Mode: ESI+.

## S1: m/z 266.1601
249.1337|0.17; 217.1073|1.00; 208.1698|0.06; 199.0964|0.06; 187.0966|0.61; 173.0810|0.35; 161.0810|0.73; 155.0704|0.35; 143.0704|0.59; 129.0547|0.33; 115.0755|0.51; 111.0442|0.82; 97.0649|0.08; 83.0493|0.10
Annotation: Ion C11H24NO6+, likely [M+NH4]+ of C11H20O6; structure open. Elutes at 4.8 min.
Ranked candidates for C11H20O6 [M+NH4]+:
0.15 6-O-[2-(2-hydroxyethoxy)ethyl] 1-O-methyl hexanedioate, COC(=O)CCCCC(=O)OCCOCCO (in silico)
0.03 O=C(O)CCCCCC(=O)OCCOCCO (in silico)
0.82 something else
Annotated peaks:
83.0493 = C5H7O+
97.0649 = C6H9O+
111.0442 = C6H7O2+
115.0755 = C6H11O2+
129.0547 = C6H9O3+
143.0704 = C7H11O3+
155.0704 = C8H11O3+
161.0810 = C7H13O4+
173.0810 = C8H13O4+
187.0966 = C9H15O4+
199.0964 = C10H15O4+
217.1073 = C10H17O5+
249.1337 = C11H21O6+

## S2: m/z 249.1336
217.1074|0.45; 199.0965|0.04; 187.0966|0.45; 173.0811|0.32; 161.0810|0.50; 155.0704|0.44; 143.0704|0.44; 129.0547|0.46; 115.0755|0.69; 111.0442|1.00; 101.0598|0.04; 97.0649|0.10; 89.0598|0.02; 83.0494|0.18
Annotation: The ion is C11H21O6+. Possibly an in-source product of S1. Elutes at 4.8 min.
Annotated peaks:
83.0494 = C5H7O+
97.0649 = C6H9O+
101.0598 = C5H9O2+
111.0442 = C6H7O2+
115.0755 = C6H11O2+
129.0547 = C6H9O3+
143.0704 = C7H11O3+
155.0704 = C8H11O3+
161.0810 = C7H13O4+
173.0811 = C8H13O4+
187.0966 = C9H15O4+
199.0965 = C10H15O4+
217.1074 = C10H17O5+

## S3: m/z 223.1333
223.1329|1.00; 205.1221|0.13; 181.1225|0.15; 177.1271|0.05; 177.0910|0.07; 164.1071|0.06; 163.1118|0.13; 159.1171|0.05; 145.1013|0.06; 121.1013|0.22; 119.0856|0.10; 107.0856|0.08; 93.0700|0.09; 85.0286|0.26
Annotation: Ion C13H19O3+, likely [M+H]+ of C13H18O3; structure open. Elutes at 4.8 min.
Annotated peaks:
85.0286 = C4H5O2+
93.0700 = C7H9+
107.0856 = C8H11+
119.0856 = C9H11+
121.1013 = C9H13+
145.1013 = C11H13+
159.1171 = C12H15+
163.1118 = C11H15O+
177.0910 = C11H13O2+
177.1271 = C12H17O+
181.1225 = C11H17O2+
205.1221 = C13H17O2+
223.1329 = C13H19O3+ (precursor)

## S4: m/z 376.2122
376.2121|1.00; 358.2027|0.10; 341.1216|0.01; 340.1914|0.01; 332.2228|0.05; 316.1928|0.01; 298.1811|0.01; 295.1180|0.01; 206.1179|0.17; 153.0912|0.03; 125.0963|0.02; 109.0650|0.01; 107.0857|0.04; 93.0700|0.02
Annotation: The ion is C21H30NO5+. Elutes at 5.0 min.
Annotated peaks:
93.0700 = C7H9+
107.0857 = C8H11+
109.0650 = C7H9O+
125.0963 = C8H13O+
153.0912 = C9H13O2+
206.1179 = C12H16NO2+
298.1811 = C19H24NO2+
332.2228 = C20H30NO3+
340.1914 = C21H26NO3+
376.2121 = C21H30NO5+ (precursor)

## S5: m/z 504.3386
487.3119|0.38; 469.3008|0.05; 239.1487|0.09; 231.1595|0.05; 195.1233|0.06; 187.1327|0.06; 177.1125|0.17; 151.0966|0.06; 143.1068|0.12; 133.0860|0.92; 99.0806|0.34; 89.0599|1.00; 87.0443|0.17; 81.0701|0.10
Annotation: Ion C22H50NO11+, likely [M+NH4]+ of C22H46O11; structure open. Elutes at 5.1 min.
Annotated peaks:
81.0701 = C6H9+
87.0443 = C4H7O2+
89.0599 = C4H9O2+
99.0806 = C6H11O+
133.0860 = C6H13O3+
143.1068 = C8H15O2+
151.0966 = C6H15O4+
177.1125 = C8H17O4+
187.1327 = C10H19O3+
195.1233 = C8H19O5+
231.1595 = C12H23O4+
239.1487 = C10H23O6+
469.3008 = C22H45O10+
487.3119 = C22H47O11+

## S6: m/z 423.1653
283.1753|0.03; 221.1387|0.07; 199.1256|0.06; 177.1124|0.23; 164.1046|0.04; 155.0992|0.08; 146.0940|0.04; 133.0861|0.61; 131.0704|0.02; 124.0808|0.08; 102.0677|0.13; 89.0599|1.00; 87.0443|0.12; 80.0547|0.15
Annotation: Tentative composition C21H27O9+. Elutes at 5.2 min.
Annotated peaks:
87.0443 = C4H7O2+
89.0599 = C4H9O2+
133.0861 = C6H13O3+
177.1124 = C8H17O4+
221.1387 = C10H21O5+

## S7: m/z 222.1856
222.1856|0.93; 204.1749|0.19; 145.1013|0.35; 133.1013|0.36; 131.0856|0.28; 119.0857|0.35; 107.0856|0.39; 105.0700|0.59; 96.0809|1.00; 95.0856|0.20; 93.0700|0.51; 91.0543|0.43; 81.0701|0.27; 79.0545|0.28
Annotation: The ion is C14H24NO+. Elutes at 5.3 min.
Annotated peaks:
79.0545 = C6H7+
81.0701 = C6H9+
91.0543 = C7H7+
93.0700 = C7H9+
95.0856 = C7H11+
96.0809 = C6H10N+
105.0700 = C8H9+
107.0856 = C8H11+
119.0857 = C9H11+
133.1013 = C10H13+
145.1013 = C11H13+
204.1749 = C14H22N+
222.1856 = C14H24NO+ (precursor)

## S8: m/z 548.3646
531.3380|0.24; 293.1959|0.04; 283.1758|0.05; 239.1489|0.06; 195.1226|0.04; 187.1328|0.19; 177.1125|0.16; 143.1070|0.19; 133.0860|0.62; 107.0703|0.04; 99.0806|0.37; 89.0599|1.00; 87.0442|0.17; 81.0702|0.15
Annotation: Ion C24H54NO12+, likely [M+NH4]+ of C24H50O12; structure open. Elutes at 5.3 min.
Annotated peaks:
81.0702 = C6H9+
87.0442 = C4H7O2+
89.0599 = C4H9O2+
99.0806 = C6H11O+
107.0703 = C4H11O3+
133.0860 = C6H13O3+
143.1070 = C8H15O2+
177.1125 = C8H17O4+
187.1328 = C10H19O3+
195.1226 = C8H19O5+
239.1489 = C10H23O6+
283.1758 = C12H27O7+
531.3380 = C24H51O12+

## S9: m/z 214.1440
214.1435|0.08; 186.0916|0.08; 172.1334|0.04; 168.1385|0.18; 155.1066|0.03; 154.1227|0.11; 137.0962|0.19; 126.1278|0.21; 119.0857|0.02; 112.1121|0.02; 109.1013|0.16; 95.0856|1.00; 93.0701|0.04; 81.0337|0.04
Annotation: The ion is C11H20NO3+. Elutes at 5.3 min.
Annotated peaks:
81.0337 = C5H5O+
93.0701 = C7H9+
95.0856 = C7H11+
109.1013 = C8H13+
126.1278 = C8H16N+
137.0962 = C9H13O+
154.1227 = C9H16NO+
168.1385 = C10H18NO+
214.1435 = C11H20NO3+ (precursor)

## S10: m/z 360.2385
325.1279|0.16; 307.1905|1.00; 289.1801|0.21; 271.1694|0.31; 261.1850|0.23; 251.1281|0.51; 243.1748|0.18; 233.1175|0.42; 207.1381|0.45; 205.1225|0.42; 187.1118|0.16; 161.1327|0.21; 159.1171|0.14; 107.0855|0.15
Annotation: Ion C18H34NO6+, likely [M+NH4]+ of C18H30O6; structure open. Elutes at 5.3 min.
Annotated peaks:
107.0855 = C8H11+
159.1171 = C12H15+
161.1327 = C12H17+
187.1118 = C13H15O+
243.1748 = C17H23O+
261.1850 = C17H25O2+
271.1694 = C18H23O2+
289.1801 = C18H25O3+
307.1905 = C18H27O4+

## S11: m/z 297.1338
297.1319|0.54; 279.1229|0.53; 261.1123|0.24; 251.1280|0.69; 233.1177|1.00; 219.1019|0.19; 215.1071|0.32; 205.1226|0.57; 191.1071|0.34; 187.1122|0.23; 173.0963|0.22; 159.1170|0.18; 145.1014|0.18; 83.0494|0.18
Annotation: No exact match. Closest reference: artemisinin, CC1CCC2C(C)C(=O)OC3OC4(C)CCC1C32OO4 ([M+H-H2O]+ 265.1434), shifted by +31.9898 (+O2). Ion formula C15H21O6+. The scaffold is a hypothesis. Elutes at 5.4 min.
Annotated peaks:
145.1014 = C11H13+
159.1170 = C12H15+
173.0963 = C12H13O+
187.1122 = C13H15O+
191.1071 = C12H15O2+
205.1226 = C13H17O2+
215.1071 = C14H15O2+
219.1019 = C13H15O3+
233.1177 = C14H17O3+
251.1280 = C14H19O4+
261.1123 = C15H17O4+
279.1229 = C15H19O5+
297.1319 = C15H21O6+ (precursor)

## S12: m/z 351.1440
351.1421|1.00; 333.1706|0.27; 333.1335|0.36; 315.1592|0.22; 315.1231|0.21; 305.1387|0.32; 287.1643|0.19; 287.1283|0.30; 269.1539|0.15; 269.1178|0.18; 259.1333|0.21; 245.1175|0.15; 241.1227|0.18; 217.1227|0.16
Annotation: Ion C18H23O7+, likely [M+H]+ of C18H22O7; structure open. Elutes at 5.4 min.
Annotated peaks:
217.1227 = C14H17O2+
241.1227 = C16H17O2+
245.1175 = C15H17O3+
259.1333 = C16H19O3+
269.1178 = C17H17O3+
287.1283 = C17H19O4+
305.1387 = C17H21O5+
315.1231 = C18H19O5+
333.1335 = C18H21O6+
351.1421 = C18H23O7+ (precursor)

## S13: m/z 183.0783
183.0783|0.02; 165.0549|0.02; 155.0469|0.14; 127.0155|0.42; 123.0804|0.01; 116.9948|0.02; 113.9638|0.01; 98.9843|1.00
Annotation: Best structure, with high confidence: Triethyl phosphate, CCOP(=O)(OCC)OCC (C6H15O4P, [M+H]+). Elutes at 5.4 min.
Ranked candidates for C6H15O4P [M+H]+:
0.98 Triethyl phosphate, CCOP(=O)(OCC)OCC
0.02 something else
Annotated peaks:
98.9843 = H4O4P+
127.0155 = C2H8O4P+
155.0469 = C4H12O4P+
183.0783 = C6H16O4P+ (precursor)

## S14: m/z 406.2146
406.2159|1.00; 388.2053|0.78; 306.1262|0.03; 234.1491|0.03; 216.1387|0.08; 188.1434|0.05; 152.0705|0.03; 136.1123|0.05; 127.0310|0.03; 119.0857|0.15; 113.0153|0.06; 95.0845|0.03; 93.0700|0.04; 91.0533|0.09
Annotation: Ion C23H33ClNO3+, likely [M+H]+ of C23H32ClNO3; structure open. Elutes at 5.6 min.
Ranked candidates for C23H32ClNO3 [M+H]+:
0.19 halichlorine, CC1C=CC(O)C=C(Cl)CCOC(=O)C2=CCC3CCCC4(CCCC14)N3C2
0.81 something else
Annotated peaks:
93.0700 = C7H9+
113.0153 = C6H6Cl+
119.0857 = C9H11+
127.0310 = C7H8Cl+
136.1123 = C9H14N+
188.1434 = C13H18N+
216.1387 = C14H18NO+
388.2053 = C23H31ClNO2+
406.2159 = C23H33ClNO3+ (precursor)

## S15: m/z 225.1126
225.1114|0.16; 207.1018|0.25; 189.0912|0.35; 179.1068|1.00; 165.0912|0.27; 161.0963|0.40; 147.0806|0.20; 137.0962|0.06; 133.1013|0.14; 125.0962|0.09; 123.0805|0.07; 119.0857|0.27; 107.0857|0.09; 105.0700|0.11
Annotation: The ion is C12H17O4+. Elutes at 5.6 min.
Annotated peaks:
105.0700 = C8H9+
107.0857 = C8H11+
119.0857 = C9H11+
125.0962 = C8H13O+
133.1013 = C10H13+
137.0962 = C9H13O+
147.0806 = C10H11O+
161.0963 = C11H13O+
165.0912 = C10H13O2+
179.1068 = C11H15O2+
189.0912 = C12H13O2+
207.1018 = C12H15O3+
225.1114 = C12H17O4+ (precursor)

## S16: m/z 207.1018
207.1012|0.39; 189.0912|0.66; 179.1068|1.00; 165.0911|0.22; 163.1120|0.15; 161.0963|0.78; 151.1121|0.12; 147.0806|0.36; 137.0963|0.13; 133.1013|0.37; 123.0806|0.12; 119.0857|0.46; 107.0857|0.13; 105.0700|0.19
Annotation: The ion is C12H15O3+. Elutes at 5.6 min.
Annotated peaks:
105.0700 = C8H9+
107.0857 = C8H11+
119.0857 = C9H11+
133.1013 = C10H13+
137.0963 = C9H13O+
147.0806 = C10H11O+
151.1121 = C10H15O+
161.0963 = C11H13O+
163.1120 = C11H15O+
165.0911 = C10H13O2+
179.1068 = C11H15O2+
189.0912 = C12H13O2+
207.1012 = C12H15O3+ (precursor)

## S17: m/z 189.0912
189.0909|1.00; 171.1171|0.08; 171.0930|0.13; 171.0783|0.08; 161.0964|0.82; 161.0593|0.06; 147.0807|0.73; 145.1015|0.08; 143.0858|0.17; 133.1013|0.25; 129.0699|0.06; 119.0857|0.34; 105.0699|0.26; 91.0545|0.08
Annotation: The ion is C12H13O2+. Co-elutes with S15, which gives this ion as a fragment: possibly formed in the source. Elutes at 5.6 min.
Annotated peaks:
91.0545 = C7H7+
105.0699 = C8H9+
119.0857 = C9H11+
129.0699 = C10H9+
133.1013 = C10H13+
143.0858 = C11H11+
145.1015 = C11H13+
147.0807 = C10H11O+
161.0593 = C10H9O2+
161.0964 = C11H13O+
189.0909 = C12H13O2+ (precursor)

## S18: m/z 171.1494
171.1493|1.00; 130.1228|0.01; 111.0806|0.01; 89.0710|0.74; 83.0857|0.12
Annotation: Ion C9H19N2O+, likely [M+H]+ of C9H18N2O; structure open. Elutes at 5.6 min.
Ranked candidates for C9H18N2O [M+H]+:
0.18 1-Cyclohexyl-3-ethylurea, CCNC(=O)NC1CCCCC1
0.82 something else
Annotated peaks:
83.0857 = C6H11+
89.0710 = C3H9N2O+
171.1493 = C9H19N2O+ (precursor)

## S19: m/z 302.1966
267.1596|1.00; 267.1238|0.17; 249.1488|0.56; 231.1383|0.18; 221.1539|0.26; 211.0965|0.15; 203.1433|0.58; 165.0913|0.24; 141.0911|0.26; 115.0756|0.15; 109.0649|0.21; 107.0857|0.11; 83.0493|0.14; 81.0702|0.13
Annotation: Ion C15H28NO5+, likely [M+NH4]+ of C15H24O5; structure open. Elutes at 5.7 min.
Annotated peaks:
81.0702 = C6H9+
83.0493 = C5H7O+
107.0857 = C8H11+
109.0649 = C7H9O+
115.0756 = C6H11O2+
141.0911 = C8H13O2+
165.0913 = C10H13O2+
203.1433 = C14H19O+
221.1539 = C14H21O2+
231.1383 = C15H19O2+
249.1488 = C15H21O3+
267.1596 = C15H23O4+

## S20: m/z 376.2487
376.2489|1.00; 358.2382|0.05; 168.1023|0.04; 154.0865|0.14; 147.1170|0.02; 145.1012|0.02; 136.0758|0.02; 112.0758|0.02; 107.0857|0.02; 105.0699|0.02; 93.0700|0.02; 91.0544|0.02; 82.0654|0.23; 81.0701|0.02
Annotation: The ion is C22H34NO4+. Elutes at 5.7 min.
Annotated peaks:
81.0701 = C6H9+
82.0654 = C5H8N+
91.0544 = C7H7+
93.0700 = C7H9+
105.0699 = C8H9+
107.0857 = C8H11+
112.0758 = C6H10NO+
136.0758 = C8H10NO+
145.1012 = C11H13+
147.1170 = C11H15+
154.0865 = C8H12NO2+
168.1023 = C9H14NO2+
358.2382 = C22H32NO3+
376.2489 = C22H34NO4+ (precursor)

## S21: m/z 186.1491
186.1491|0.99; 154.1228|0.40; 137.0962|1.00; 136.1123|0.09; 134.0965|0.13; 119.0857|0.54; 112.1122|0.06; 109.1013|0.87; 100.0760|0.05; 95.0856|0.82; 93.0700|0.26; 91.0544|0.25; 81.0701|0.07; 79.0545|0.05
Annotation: The ion is C10H20NO2+. Elutes at 5.8 min.
Annotated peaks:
79.0545 = C6H7+
81.0701 = C6H9+
91.0544 = C7H7+
93.0700 = C7H9+
95.0856 = C7H11+
100.0760 = C5H10NO+
109.1013 = C8H13+
112.1122 = C7H14N+
119.0857 = C9H11+
134.0965 = C9H12N+
136.1123 = C9H14N+
137.0962 = C9H13O+
154.1228 = C9H16NO+
186.1491 = C10H20NO2+ (precursor)

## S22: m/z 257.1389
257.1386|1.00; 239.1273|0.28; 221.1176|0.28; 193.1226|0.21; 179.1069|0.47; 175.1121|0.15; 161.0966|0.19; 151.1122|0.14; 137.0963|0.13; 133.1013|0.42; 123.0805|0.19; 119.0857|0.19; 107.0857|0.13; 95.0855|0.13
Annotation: Ion C13H21O5+, likely [M+H]+ of C13H20O5; structure open. Elutes at 5.8 min.
Annotated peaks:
95.0855 = C7H11+
107.0857 = C8H11+
119.0857 = C9H11+
133.1013 = C10H13+
137.0963 = C9H13O+
151.1122 = C10H15O+
161.0966 = C11H13O+
175.1121 = C12H15O+
179.1069 = C11H15O2+
193.1226 = C12H17O2+
221.1176 = C13H17O3+
239.1273 = C13H19O4+
257.1386 = C13H21O5+ (precursor)

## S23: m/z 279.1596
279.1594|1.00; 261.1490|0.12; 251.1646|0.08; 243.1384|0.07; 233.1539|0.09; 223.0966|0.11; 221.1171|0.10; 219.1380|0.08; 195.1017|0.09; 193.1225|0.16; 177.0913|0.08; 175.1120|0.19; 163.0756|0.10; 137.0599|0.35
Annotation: The ion is C16H23O4+. Elutes at 5.9 min.
Annotated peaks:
137.0599 = C8H9O2+
163.0756 = C10H11O2+
175.1120 = C12H15O+
177.0913 = C11H13O2+
193.1225 = C12H17O2+
195.1017 = C11H15O3+
219.1380 = C14H19O2+
221.1171 = C13H17O3+
223.0966 = C12H15O4+
233.1539 = C15H21O2+
243.1384 = C16H19O2+
251.1646 = C15H23O3+
261.1490 = C16H21O3+
279.1594 = C16H23O4+ (precursor)

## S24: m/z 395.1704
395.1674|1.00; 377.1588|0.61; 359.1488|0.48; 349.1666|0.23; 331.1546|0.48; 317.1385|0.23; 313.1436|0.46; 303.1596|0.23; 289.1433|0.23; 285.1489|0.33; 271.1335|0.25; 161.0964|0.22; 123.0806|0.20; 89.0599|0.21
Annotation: Unknown. Elutes at 5.9 min.

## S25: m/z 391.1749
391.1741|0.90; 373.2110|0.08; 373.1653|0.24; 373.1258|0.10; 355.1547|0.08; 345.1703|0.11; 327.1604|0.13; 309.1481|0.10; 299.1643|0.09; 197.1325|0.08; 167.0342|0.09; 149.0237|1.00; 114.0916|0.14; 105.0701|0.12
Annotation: The ion is C21H27O7+. Elutes at 5.9 min.
Annotated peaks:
105.0701 = C8H9+
149.0237 = C8H5O3+
167.0342 = C8H7O4+
197.1325 = C15H17+
299.1643 = C19H23O3+
309.1481 = C20H21O3+
345.1703 = C20H25O5+
355.1547 = C21H23O5+
373.1653 = C21H25O6+
391.1741 = C21H27O7+ (precursor)

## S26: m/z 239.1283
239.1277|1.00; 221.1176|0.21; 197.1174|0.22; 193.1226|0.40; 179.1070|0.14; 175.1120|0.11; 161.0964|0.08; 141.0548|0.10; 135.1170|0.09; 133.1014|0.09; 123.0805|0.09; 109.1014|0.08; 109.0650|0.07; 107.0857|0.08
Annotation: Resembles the [M+H-H2O]+ spectrum of artemisinin (CC1CCC2C(C)C(=O)OC3OC4(C)CCC1C32OO4, m/z 265.1434); the precursor differs by -C2H2. That gives C13H19O4+. Treat the relationship as a lead only. Elutes at 6.0 min.
Annotated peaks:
107.0857 = C8H11+
109.0650 = C7H9O+
133.1014 = C10H13+
161.0964 = C11H13O+
175.1120 = C12H15O+
179.1070 = C11H15O2+
193.1226 = C12H17O2+
221.1176 = C13H17O3+
239.1277 = C13H19O4+ (precursor)

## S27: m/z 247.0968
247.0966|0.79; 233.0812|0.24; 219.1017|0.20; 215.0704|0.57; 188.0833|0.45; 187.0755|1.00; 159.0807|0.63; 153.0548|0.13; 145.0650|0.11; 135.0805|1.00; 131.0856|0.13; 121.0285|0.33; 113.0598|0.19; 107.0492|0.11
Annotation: The ion is C14H15O4+. Elutes at 6.1 min.
Annotated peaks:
107.0492 = C7H7O+
113.0598 = C6H9O2+
121.0285 = C7H5O2+
131.0856 = C10H11+
135.0805 = C9H11O+
145.0650 = C10H9O+
153.0548 = C8H9O3+
159.0807 = C11H11O+
187.0755 = C12H11O2+
188.0833 = C12H12O2+•
215.0704 = C13H11O3+
219.1017 = C13H15O3+
233.0812 = C13H13O4+
247.0966 = C14H15O4+ (precursor)

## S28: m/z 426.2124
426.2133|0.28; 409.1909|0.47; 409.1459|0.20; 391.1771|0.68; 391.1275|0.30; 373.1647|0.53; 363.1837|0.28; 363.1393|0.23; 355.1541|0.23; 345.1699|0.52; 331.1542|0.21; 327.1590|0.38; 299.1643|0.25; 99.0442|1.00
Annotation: Ion C21H32NO8+, likely [M+NH4]+ of C21H28O8; structure open. Elutes at 6.1 min.
Annotated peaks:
99.0442 = C5H7O2+
299.1643 = C19H23O3+
327.1590 = C20H23O4+
331.1542 = C19H23O5+
345.1699 = C20H25O5+
355.1541 = C21H23O5+
373.1647 = C21H25O6+
426.2133 = C21H32NO8+ (precursor)

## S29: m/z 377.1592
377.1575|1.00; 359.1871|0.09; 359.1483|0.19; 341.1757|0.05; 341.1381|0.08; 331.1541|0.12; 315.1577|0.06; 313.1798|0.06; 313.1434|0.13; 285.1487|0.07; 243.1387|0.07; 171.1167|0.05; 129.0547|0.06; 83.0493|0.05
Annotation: No confident match or formula. Elutes at 6.2 min.

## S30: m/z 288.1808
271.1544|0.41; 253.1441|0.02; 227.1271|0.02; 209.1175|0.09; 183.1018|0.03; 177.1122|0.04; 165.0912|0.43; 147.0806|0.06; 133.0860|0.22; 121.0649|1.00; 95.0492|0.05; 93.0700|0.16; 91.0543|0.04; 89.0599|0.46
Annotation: The ion is C14H26NO5+. Class: Phenol ethers. Elutes at 6.2 min.
Annotated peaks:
89.0599 = C4H9O2+
91.0543 = C7H7+
93.0700 = C7H9+
95.0492 = C6H7O+
121.0649 = C8H9O+
133.0860 = C6H13O3+
147.0806 = C10H11O+
209.1175 = C12H17O3+
271.1544 = C14H23O5+

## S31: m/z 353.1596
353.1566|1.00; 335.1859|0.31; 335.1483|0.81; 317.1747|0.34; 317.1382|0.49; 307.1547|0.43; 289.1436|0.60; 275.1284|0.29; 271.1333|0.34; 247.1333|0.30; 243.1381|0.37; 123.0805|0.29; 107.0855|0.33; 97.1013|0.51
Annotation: Unknown. Elutes at 6.2 min.

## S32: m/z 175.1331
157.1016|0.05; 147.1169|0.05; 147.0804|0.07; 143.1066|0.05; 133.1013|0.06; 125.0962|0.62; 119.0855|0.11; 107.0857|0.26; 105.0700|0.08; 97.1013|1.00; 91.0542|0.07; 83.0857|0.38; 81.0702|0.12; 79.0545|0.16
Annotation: The ion is C9H19O3+. Elutes at 6.3 min.
Annotated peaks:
79.0545 = C6H7+
81.0702 = C6H9+
83.0857 = C6H11+
91.0542 = C7H7+
97.1013 = C7H13+
105.0700 = C8H9+
107.0857 = C8H11+
125.0962 = C8H13O+
143.1066 = C8H15O2+

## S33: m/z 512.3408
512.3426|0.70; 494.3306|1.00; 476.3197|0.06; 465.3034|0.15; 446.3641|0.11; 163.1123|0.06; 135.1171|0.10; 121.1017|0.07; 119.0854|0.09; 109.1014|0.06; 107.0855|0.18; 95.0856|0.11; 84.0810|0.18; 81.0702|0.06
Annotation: Tentative composition C28H50NO5S+. Elutes at 6.3 min.
Annotated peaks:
81.0702 = C6H9+
84.0810 = C5H10N+
95.0856 = C7H11+
107.0855 = C8H11+
109.1014 = C8H13+
119.0854 = C9H11+
121.1017 = C9H13+
135.1171 = C10H15+
163.1123 = C11H15O+
446.3641 = C28H48NO3+
465.3034 = C27H45O4S+
476.3197 = C28H46NO3S+
494.3306 = C28H48NO4S+
512.3426 = C28H50NO5S+ (precursor)

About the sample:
Source given for the study: environmental samples
Mass spectrometer: Q Exactive
Time: initial
Setting: dark incubation experiment
Material: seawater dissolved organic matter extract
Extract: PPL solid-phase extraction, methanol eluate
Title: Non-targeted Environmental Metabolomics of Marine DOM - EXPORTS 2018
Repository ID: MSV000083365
